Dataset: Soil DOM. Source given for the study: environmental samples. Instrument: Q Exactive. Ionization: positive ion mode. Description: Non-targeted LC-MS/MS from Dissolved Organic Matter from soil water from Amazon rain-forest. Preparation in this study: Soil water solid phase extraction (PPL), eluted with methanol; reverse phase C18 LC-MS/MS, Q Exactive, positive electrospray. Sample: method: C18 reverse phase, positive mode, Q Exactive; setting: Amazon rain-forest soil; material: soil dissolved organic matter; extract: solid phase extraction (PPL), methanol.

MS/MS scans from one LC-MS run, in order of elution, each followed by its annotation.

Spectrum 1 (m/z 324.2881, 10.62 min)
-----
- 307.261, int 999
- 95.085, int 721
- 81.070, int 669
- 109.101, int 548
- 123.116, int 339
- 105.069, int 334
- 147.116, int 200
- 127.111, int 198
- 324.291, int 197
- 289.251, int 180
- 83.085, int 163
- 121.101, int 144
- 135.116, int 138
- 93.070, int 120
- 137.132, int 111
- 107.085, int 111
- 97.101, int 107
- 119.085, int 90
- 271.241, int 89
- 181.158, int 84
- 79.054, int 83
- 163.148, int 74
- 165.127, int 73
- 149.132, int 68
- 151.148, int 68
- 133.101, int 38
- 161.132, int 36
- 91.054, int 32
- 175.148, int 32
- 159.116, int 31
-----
Assigned ions: 307.261 C20H35O2+, 95.085 C7H11+. Composition C20H38NO2+; not identified further.

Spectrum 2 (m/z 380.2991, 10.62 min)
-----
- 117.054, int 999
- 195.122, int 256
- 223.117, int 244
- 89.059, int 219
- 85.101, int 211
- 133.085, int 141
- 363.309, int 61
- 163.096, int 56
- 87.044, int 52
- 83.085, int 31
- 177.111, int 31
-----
Ion C19H42NO6+, likely [M+NH4]+ of C19H38O6; structure open.
Ranked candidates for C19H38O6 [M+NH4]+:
- 0.46 methyl 2-[2-[2-(2-decoxyethoxy)ethoxy]ethoxy]acetate, CCCCCCCCCCOCCOCCOCCOCC(=O)OC
- 0.54 other

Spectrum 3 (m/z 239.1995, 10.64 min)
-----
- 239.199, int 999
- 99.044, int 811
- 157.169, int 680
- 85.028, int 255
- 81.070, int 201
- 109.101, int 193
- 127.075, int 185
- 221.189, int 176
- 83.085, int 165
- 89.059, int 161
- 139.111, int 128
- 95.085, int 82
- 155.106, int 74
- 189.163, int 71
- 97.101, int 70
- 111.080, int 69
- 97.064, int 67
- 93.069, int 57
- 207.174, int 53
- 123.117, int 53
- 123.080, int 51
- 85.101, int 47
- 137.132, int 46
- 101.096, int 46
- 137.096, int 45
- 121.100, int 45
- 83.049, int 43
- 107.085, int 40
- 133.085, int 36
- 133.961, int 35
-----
Composition C15H27O2+; not identified further.
